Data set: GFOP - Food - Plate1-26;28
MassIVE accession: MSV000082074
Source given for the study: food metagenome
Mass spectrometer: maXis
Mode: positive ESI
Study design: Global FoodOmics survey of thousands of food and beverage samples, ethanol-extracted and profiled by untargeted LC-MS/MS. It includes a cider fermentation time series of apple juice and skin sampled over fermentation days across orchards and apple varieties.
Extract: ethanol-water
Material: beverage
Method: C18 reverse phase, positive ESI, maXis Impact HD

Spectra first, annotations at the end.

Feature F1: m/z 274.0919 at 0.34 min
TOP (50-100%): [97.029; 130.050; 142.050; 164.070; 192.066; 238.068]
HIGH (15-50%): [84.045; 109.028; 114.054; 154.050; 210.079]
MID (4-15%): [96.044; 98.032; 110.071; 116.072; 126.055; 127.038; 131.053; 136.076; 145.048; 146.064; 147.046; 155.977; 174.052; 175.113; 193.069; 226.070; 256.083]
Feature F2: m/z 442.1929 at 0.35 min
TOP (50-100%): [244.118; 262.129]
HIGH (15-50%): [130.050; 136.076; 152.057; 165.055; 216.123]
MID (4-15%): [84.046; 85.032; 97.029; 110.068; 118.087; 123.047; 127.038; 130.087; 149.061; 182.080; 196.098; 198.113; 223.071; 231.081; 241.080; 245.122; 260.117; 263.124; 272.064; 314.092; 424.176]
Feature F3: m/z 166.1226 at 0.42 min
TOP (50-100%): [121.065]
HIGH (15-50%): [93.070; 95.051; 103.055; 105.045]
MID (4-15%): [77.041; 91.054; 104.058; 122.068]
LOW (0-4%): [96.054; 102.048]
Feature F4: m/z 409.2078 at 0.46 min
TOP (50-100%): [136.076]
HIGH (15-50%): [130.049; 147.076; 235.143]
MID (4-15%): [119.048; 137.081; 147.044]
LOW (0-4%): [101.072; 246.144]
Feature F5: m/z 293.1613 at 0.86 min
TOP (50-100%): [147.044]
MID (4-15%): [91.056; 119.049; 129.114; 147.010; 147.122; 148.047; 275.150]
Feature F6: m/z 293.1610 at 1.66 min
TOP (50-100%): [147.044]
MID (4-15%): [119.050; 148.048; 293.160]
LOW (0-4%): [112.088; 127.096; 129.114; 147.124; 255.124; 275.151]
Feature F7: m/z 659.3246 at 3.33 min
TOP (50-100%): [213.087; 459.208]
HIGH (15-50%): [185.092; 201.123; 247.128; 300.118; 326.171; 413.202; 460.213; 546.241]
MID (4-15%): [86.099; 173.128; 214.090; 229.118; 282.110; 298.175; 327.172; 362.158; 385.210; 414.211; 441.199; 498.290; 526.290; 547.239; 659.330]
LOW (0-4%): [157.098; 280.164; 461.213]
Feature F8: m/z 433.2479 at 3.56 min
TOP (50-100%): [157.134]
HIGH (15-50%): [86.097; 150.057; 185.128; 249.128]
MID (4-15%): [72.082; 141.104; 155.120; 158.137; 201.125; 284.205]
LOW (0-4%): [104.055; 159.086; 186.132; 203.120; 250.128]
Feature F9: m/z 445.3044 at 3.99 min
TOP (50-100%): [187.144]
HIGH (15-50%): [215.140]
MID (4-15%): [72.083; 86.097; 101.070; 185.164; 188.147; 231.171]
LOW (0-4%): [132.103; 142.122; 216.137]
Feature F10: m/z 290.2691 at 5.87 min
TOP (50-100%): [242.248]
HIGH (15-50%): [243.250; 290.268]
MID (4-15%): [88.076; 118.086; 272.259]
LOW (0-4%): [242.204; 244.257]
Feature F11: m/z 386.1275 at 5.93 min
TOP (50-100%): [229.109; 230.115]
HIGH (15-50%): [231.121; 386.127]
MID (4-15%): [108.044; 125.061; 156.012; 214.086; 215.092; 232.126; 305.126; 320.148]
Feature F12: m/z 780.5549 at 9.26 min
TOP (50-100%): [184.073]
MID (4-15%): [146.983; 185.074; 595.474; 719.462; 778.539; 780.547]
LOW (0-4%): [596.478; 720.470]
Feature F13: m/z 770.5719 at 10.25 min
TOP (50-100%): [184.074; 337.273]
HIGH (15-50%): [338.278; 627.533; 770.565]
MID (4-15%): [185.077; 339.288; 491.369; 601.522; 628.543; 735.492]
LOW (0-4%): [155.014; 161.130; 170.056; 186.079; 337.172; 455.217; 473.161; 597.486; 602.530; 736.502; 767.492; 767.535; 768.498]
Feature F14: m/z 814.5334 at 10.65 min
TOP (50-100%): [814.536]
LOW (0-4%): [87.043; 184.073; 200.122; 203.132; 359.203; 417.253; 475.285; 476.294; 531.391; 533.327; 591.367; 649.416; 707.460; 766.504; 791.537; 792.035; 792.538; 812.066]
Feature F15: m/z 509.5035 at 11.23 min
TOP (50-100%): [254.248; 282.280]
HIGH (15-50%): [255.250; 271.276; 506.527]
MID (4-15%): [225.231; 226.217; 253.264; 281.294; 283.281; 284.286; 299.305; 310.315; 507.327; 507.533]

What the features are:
F1 (274.0919): Likely formula C11H15NO7 ([M+H]+, ion C11H16NO7+). Likely class: Carboxylic acids and derivatives.
Chance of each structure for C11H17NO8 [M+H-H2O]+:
O=C(O)C1CCC(=O)N1CC1(O)OCC(O)C(O)C1O 0.08
N-Fructosyl pyroglutamate, O=C(O)C1CCC(=O)N1CC1(O)OC(CO)C(O)C1O 0.07
other 0.85
Annotated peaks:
96.044 C5H6NO+
97.029 C5H5O2+
109.028 C6H5O2+
114.054 C5H8NO2+
126.055 C6H8NO2+
130.050 C5H8NO3+
136.076 C8H10NO+
142.050 C6H8NO3+
154.050 C7H8NO3+
164.070 C9H10NO2+
192.066 C10H10NO3+ (CH6O4 lost)
256.083 C11H14NO6+ (H2O lost)
F2 (442.1929): Likely formula C17H31NO12 ([M+H]+, ion C17H32NO12+).
Annotated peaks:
97.029 C5H5O2+
118.087 C5H12NO2+
127.038 C6H7O3+
130.050 C5H8NO3+
130.087 C6H12NO2+
136.076 C8H10NO+
165.055 C9H9O3+
198.113 C10H16NO3+
216.123 C10H18NO4+
244.118 C11H18NO5+
262.129 C11H20NO6+
F3 (166.1226): The ion is C10H16NO+.
Annotated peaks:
91.054 C7H7+ (C3H9NO lost)
93.070 C7H9+ (C3H7NO lost)
103.055 C8H7+ (C2H9NO lost)
121.065 C8H9O+ (C2H7N lost)
F4 (409.2078): Likely formula C19H28N4O6 ([M+H]+, ion C19H29N4O6+).
Chance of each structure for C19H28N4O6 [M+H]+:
Tyr-Val-Gln, CC(C)C(NC(=O)C(N)Cc1ccc(O)cc1)C(=O)NC(CCC(N)=O)C(=O)O 0.45
other 0.55
Annotated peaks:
136.076 C8H10NO+
147.044 C9H7O2+
147.076 C5H11N2O3+
F5 (293.1613): Likely formula C14H20N4O3 ([M+H]+, ion C14H21N4O3+). Likely class: Cinnamic acids and derivatives.
Chance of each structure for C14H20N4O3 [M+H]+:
N=C(N)NCC(O)CCNC(=O)C=Cc1ccc(O)cc1 0.14
NC(N)=NCCC(O)CNC(=O)C=Cc1ccc(O)cc1 0.04
other 0.82
Annotated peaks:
119.049 C8H7O+
129.114 C5H13N4+
147.044 C9H7O2+
275.150 C14H19N4O2+ (H2O lost)
F6 (293.1610): Likely formula C14H20N4O3 ([M+H]+, ion C14H21N4O3+). Likely class: Cinnamic acids and derivatives.
Chance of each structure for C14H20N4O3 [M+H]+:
N=C(N)NCC(O)CCNC(=O)C=Cc1ccc(O)cc1 0.23
NC(N)=NCCC(O)CNC(=O)C=Cc1ccc(O)cc1 0.04
other 0.73
Annotated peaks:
119.050 C8H7O+
147.044 C9H7O2+
293.160 precursor
F7 (659.3246): Likely formula C28H46N6O12 ([M+H]+, ion C28H47N6O12+).
Annotated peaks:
173.128 C8H17N2O2+
185.092 C8H13N2O3+
201.123 C9H17N2O3+
213.087 C9H13N2O4+
326.171 C15H24N3O5+
459.208 C19H31N4O9+
546.241 C22H36N5O11+
659.330 precursor
F8 (433.2479): Likely formula C19H36N4O5S ([M+H]+, ion C19H37N4O5S+).
Annotated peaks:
72.082 C4H10N+
86.097 C5H12N+
157.134 C8H17N2O+
185.128 C9H17N2O2+
249.128 C10H21N2O3S+
284.205 C16H30NOS+
F9 (445.3044): Likely formula C21H40N4O6 ([M+H]+, ion C21H41N4O6+).
Annotated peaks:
86.097 C5H12N+
101.070 C4H9N2O+
185.164 C10H21N2O+
187.144 C9H19N2O2+
215.140 C10H19N2O3+
231.171 C11H23N2O3+
F10 (290.2691): Best ion formula, uncertain: C16H36NO3+.
Chance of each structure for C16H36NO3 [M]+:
dodecyl-hydroxy-bis(2-hydroxyethyl)azanium, CCCCCCCCCCCC[N+](O)(CCO)CCO 0.43
other 0.57
Annotated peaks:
88.076 C4H10NO+
118.086 C5H12NO2+
242.248 C15H32NO+ (CH4O2 lost)
272.259 C16H34NO2+ (H2O lost)
290.268 precursor
F11 (386.1275): Likely formula C18H19N5O3S ([M+H]+, ion C18H20N5O3S+). Likely class: Benzene and substituted derivatives.
Chance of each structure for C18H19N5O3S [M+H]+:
Nc1ccc(S(=O)(=O)Nc2nc3ccccc3nc2N2CCOCC2)cc1 0.11
other 0.89
Annotated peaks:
108.044 C6H6NO+
125.061 C7H9O2+
156.012 C6H6NO2S+
214.086 C13H12NO2+
229.109 C12H13N4O+
231.121 C15H19S+
386.127 precursor
F12 (780.5549): Likely formula C44H78NO8P ([M+H]+, ion C44H79NO8P+). Likely class: Glycerophospholipids.
Annotated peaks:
184.073 C5H15NO4P+
595.474 C39H63O4+
780.547 precursor
F13 (770.5719): The ion is C43H81NO8P+. Likely class: Glycerophospholipids.
Annotated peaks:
184.074 C5H15NO4P+
337.273 C21H37O3+
627.533 C41H71O4+
628.543 C37H75NO4P+
770.565 precursor
F14 (814.5334): Formula only (level 4): ion C47H77NO8P+; adduct uncertain.
Annotated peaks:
184.073 C5H15NO4P+
203.132 C13H17NO+•
417.253 C24H35NO5+•
475.285 C31H39O4+
476.294 C27H43NO4P+
533.327 C34H45O5+
814.536 precursor
F15 (509.5035): Likely formula C32H64N2O2 ([M+H]+, ion C32H65N2O2+). Likely class: Fatty Acyls.
Chance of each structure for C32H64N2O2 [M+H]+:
N-[2-(tetradecanoylamino)ethyl]hexadecanamide, CCCCCCCCCCCCCCCC(=O)NCCNC(=O)CCCCCCCCCCCCC 0.50
other 0.50
Annotated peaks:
226.217 C14H28NO+
253.264 C16H33N2+
254.248 C16H32NO+
281.294 C18H37N2+
282.280 C18H36NO+
299.305 C18H39N2O+
